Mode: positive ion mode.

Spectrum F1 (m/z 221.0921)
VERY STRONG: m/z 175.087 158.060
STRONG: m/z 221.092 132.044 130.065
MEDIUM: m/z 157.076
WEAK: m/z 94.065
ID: C11H13N2O3+; most likely C11H12N2O3 as [M+H]+. No structure assigned. Class: Indoles and derivatives. (p = 0.97). RT 256 s.
Ranked candidates for C11H12N2O3 [M+H]+: Oxindolylalanine, NC(CC1C(=O)Nc2ccccc21)C(=O)O (44%); O=C(O)C1CC2c3ccccc3NOC2N1 (4%); 2-(3-amino-2-oxo-3,4-dihydro-1H-quinolin-4-yl)acetic acid, NC1C(=O)Nc2ccccc2C1CC(=O)O (4%); O=C(O)C1CC2(O)c3ccccc3NC2N1 (3%); something else (45%)

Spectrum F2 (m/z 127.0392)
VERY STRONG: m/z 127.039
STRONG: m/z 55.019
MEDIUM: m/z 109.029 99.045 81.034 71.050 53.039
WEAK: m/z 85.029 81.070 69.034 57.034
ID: Peaks explained: 71.050 C4H7O+, 55.019 C3H3O+, 53.039 C4H5+. The ion is C6H7O3+. (p = 1.00). RT 257 s.

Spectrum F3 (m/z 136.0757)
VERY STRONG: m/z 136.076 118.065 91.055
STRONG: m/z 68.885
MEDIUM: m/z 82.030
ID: Fragment formulas: 118.065 C8H8N+, 91.055 C7H7+, 82.030 C4H4NO+. The ion is C8H10NO+. Possibly formed in the source. (p = 1.00). RT 258 s.

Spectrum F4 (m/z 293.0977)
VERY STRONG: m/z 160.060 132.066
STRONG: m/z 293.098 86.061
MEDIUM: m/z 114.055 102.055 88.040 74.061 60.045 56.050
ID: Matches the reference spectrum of EDTA. Formula C10H16N2O8, ion [M+H]+, structure O=C(O)CN(CCN(CC(=O)O)CC(=O)O)CC(=O)O. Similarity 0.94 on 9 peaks. RT 261 s.

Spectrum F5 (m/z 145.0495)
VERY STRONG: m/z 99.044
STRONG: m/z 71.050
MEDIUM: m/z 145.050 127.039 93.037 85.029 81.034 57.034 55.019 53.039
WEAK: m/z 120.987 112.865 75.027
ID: The ion is C6H9O4+. (p = 1.00). RT 261 s.

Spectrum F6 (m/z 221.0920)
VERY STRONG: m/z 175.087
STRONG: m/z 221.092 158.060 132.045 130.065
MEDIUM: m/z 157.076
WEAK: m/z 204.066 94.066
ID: C11H13N2O3+; most likely C11H12N2O3 as [M+H]+. No structure assigned. (p = 0.97). RT 262 s.
Ranked candidates for C11H12N2O3 [M+H]+: Oxindolylalanine, NC(CC1C(=O)Nc2ccccc21)C(=O)O (44%); O=C(O)C1CC2c3ccccc3NOC2N1 (4%); 2-(3-amino-2-oxo-3,4-dihydro-1H-quinolin-4-yl)acetic acid, NC1C(=O)Nc2ccccc2C1CC(=O)O (4%); O=C(O)C1CC2(O)c3ccccc3NC2N1 (3%); something else (45%)

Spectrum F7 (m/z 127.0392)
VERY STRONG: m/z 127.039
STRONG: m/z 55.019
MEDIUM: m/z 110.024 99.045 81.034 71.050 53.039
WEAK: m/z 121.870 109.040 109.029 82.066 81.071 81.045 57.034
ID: The ion is C6H7O3+. Class: Pyrans. (p = 1.00). RT 263 s.

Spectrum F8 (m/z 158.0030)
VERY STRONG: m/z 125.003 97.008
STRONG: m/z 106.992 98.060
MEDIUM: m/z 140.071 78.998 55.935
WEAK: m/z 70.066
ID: No annotation. RT 263 s.

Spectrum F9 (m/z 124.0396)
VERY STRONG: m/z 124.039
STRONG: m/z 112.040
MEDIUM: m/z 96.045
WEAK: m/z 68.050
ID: The ion is C6H6NO2+. (p = 0.98). RT 264 s.
Ranked candidates for C6H5NO2 [M+H]+: 5-hydroxypyridine-2-carbaldehyde, O=Cc1ccc(O)cn1 (7%); 3-hydroxypyridine-2-carbaldehyde, O=Cc1ncccc1O (4%); 4-oxo-1H-pyridine-2-carbaldehyde, O=Cc1cc(=O)cc[nH]1 (4%); [1,3]dioxolo[4,5-b]pyridine, c1cnc2c(c1)OCO2 (4%); something else (81%)

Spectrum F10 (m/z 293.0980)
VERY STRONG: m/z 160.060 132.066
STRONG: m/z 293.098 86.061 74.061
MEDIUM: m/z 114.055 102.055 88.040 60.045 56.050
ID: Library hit: EDTA; C10H16N2O8; [M+H]+; O=C(O)CN(CCN(CC(=O)O)CC(=O)O)CC(=O)O. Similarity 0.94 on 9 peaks. RT 266 s.

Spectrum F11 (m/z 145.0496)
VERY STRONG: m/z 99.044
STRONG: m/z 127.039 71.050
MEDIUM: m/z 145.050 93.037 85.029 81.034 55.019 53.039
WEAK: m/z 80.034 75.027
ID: The ion is C6H9O4+. (p = 1.00). RT 267 s.

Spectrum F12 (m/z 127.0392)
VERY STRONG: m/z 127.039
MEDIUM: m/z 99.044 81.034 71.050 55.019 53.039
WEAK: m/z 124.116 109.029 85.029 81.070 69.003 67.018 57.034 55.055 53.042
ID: Main product ions: 71.050 C4H7O+, 55.019 C3H3O+. The ion is C6H7O3+. (p = 1.00). RT 268 s.

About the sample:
Organism: Mus musculus domesticus
Instrument: Q Exactive
Sample: material: serum
Data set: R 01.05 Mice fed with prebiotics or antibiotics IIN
Keywords: Mice serum, antibiotics, prebiotics
